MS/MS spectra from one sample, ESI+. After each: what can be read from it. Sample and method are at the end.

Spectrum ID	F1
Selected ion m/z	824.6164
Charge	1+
67.055[48] "C5H7+"
69.071[29] "C5H9+"
71.087[54] "C5H11+"
81.071[63] "C6H9+"
83.086[36] "C6H11+"
85.102[37] "C6H13+"
89.061[29]
93.071[29] "C7H9+"
95.086[75] "C7H11+"
105.071[35] "C8H9+"
109.102[39] "C8H13+"
135.081[27]
683.598[100] "C45H79O4+ (loss of C2H8NO4P)"
684.601[45]
Assignment: Composition C47H87NO8P+; not identified further. Confidence 0.99. Observed at 15.7 min.

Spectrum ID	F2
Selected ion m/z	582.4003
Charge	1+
57.071[5] "C4H9+"
71.087[9] "C5H11+"
73.066[10] "C4H9O+"
85.102[5] "C6H13+"
89.061[17]
115.076[100] "C6H11O2+"
116.079[6]
282.279[7] "C18H36NO+"
319.242[9] "C24H31+"
337.253[26]
338.256[8]
445.331[4]
469.331[29] "C30H45O4+ (loss of C2H11NO4)"
470.334[10]
Assignment: Likely formula C32H52O8 ([M+NH4]+, ion C32H56NO8+). Another ion of the same compound would help confirm this. Confidence 0.90. Observed at 15.7 min.

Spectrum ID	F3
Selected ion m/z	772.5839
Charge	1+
57.071[64] "C4H9+"
67.055[38] "C5H7+"
69.071[40] "C5H9+"
71.087[86] "C5H11+"
81.071[56] "C6H9+"
83.086[51] "C6H11+"
85.102[58] "C6H13+"
89.061[84]
95.086[62] "C7H11+"
97.102[42] "C7H13+"
109.102[38] "C8H13+"
184.074[40] "C5H15NO4P+"
631.566[100] "C41H75O4+ (loss of C2H8NO4P)"
632.570[49]
Assignment: Composition C43H83NO8P+; not identified further. Likely class: Glycerophospholipids. Confidence 0.92. Observed at 15.7 min.

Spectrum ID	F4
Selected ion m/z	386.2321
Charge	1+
57.071[8] "C4H9+"
67.055[9] "C5H7+"
81.071[16] "C6H9+"
83.086[9] "C6H11+"
89.061[39]
95.086[14] "C7H11+"
97.102[7] "C7H13+"
107.050[100] "C7H7O+"
108.053[7]
109.102[8] "C8H13+"
133.087[21]
163.112[14] "C11H15O+"
191.107[35] "C12H15O2+ (loss of C11H17NO2)"
229.086[22] "C14H13O3+ (loss of C9H19NO)"
Assignment: Likely formula C23H28O4 ([M+NH4]+, ion C23H32NO4+). Confidence 0.94. Observed at 15.8 min.
Ranked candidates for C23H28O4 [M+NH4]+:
CC(C)(C)c1cc(C=O)cc(Cc2cc(C=O)cc(C(C)(C)C)c2O)c1O: 0.10
CC(C)(C)c1cc(Cc2cc(C=O)c(O)c(C(C)(C)C)c2)cc(C=O)c1O: 0.05
other: 0.85

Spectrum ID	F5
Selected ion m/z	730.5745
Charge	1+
57.071[23] "C4H9+"
69.071[36] "C5H9+"
71.087[25] "C5H11+"
81.071[36] "C6H9+"
83.086[39] "C6H11+"
87.045[30] "C4H7O2+"
95.086[35] "C7H11+"
97.102[31] "C7H13+"
109.102[24] "C8H13+"
121.102[24] "C9H13+"
135.117[23] "C10H15+"
339.289[100] "C21H39O3+"
340.293[26]
367.321[91] "C23H43O3+"
Assignment: Composition C41H81NO7P+; not identified further. Likely class: Glycerophospholipids. Confidence 1.00. Observed at 15.7 min.

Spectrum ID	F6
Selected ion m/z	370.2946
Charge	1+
57.071[27] "C4H9+"
71.087[86] "C5H11+"
85.102[58] "C6H13+"
89.061[72]
121.065[95]
122.069[9]
133.086[41]
139.076[14] "C8H11O2+"
147.081[8] "C10H11O+"
165.091[100] "C10H13O2+"
166.094[13]
209.117[7]
227.128[80] "C12H19O4+ (loss of C9H21N)"
228.132[12]
Assignment: Likely formula C21H36O4 ([M+NH4]+, ion C21H40NO4+). Likely class: Phenol ethers. Confidence 0.95. Observed at 15.7 min.
Ranked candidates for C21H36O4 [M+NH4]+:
CCCCCCC(C)(C)c1ccc(OCCOCCOCCO)cc1: 0.29
other: 0.71

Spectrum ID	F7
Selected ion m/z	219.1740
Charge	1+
57.071[3] "C4H9+ (loss of C11H14O)"
87.045[2]
101.060[2]
113.964[2]
119.086[2] "C9H11+ (loss of C6H12O)"
121.028[3]
121.065[2]
145.050[2]
159.117[2] "C12H15+ (loss of C3H8O)"
163.112[2] "C11H15O+ (loss of C4H8)"
203.144[4] "C14H19O+ (loss of CH4)"
205.159[29] "C14H21O+ (loss of CH2)"
206.162[4]
219.175[100] "C15H23O+ precursor"
Assignment: Composition C15H23O+; not identified further. Confidence 1.00. Observed at 15.7 min.
Ranked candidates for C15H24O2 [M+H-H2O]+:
2,6-di-tert-butyl-4-methoxyphenol, COc1cc(C(C)(C)C)c(O)c(C(C)(C)C)c1: 0.12
3,5-Di-tert-butyl-4-hydroxybenzyl alcohol, CC(C)(C)c1cc(CO)cc(C(C)(C)C)c1O: 0.10
other: 0.78

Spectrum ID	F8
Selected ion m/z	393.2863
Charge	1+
71.087[3]
149.024[16] "C8H5O3+"
150.027[3]
376.259[100] "C21H34N3O3+ (loss of NH3)"
377.262[26]
378.265[3]
Assignment: Tentative composition C21H37N4O3+. Confidence 0.64. Observed at 15.8 min.
Ranked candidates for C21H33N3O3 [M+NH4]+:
CC(C)(C)C(=O)Nc1cc(NC(=O)C(C)(C)C)cc(NC(=O)C(C)(C)C)c1: 0.25
other: 0.75

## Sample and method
Organism or sample type: Fusarium fujikuroi
Acquired on: Q Exactive
Medium: low-nitrogen ICI medium (6 mM NH4NO3)
Treatment: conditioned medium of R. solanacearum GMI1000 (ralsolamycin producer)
Material: culture extract
Title: Fusarium
